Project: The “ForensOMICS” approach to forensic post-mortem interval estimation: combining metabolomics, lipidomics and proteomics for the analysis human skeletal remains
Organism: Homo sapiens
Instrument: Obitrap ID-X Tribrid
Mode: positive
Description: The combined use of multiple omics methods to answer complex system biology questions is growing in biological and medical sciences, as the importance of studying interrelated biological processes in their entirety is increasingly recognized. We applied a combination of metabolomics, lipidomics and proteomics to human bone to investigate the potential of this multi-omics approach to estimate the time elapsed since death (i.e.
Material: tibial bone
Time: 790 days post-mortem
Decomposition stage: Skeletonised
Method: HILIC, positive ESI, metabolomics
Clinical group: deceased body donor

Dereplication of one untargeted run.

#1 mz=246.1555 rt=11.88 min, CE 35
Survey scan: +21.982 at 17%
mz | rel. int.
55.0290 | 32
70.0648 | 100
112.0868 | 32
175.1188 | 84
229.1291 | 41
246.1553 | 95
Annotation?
Likely formula C9H19N5O3 ([M+H]+, ion C9H20N5O3+). Likely class: Carboxylic acids and derivatives.
Peak formulas, by exact mass: 55.0290 C2H3N2+ loss of C7H17N3O3; 70.0648 C4H8N+ loss of C5H12N4O3; 112.0868 C5H10N3+ loss of C4H10N2O3; 175.1188 C6H15N4O2+ loss of C3H5NO; 229.1291 C9H17N4O3+ loss of NH3; 246.1553 C9H20N5O3+ (precursor)
Structure candidates for C9H19N5O3 [M+H]+, most likely first: 0.28 Arginylalanine, CC(NC(=O)C(N)CCCNC(=N)N)C(=O)O; 0.10 alanylarginine, CC(N)C(=O)NC(CCCN=C(N)N)C(=O)O; 0.62 something else

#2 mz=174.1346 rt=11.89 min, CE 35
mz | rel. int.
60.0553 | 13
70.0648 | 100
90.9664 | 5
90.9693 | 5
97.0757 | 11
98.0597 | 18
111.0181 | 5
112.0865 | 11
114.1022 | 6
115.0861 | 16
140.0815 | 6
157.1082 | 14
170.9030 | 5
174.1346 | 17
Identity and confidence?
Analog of Arginine (N=C(N)NCCCC(N)C(=O)O); mass difference -0.9840, +HN -O. That gives C6H15N5O ([M+H]+). The link is tentative.
Peak formulas, by exact mass: 70.0648 C4H8N+ loss of C2H8N4O; 97.0757 C5H9N2+ loss of CH7N3O; 112.0865 C5H10N3+ loss of CH6N2O; 114.1022 C5H12N3+ loss of CH4N2O; 115.0861 C5H11N2O+ loss of CH5N3; 157.1082 C6H13N4O+ loss of NH3; 174.1346 C6H16N5O+ (precursor)

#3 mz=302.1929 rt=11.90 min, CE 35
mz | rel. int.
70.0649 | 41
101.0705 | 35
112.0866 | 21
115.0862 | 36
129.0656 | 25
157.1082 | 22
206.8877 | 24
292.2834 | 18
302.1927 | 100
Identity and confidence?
Likely formula C11H23N7O3 ([M+H]+, ion C11H24N7O3+).
Peak formulas, by exact mass: 70.0649 C4H8N+; 101.0705 C4H9N2O+; 112.0866 C5H10N3+ loss of C6H14N4O3; 115.0862 C5H11N2O+ loss of C6H13N5O2; 129.0656 C5H9N2O2+ loss of C6H15N5O; 157.1082 C6H13N4O+ loss of C5H11N3O2; 302.1927 C11H24N7O3+ (precursor)
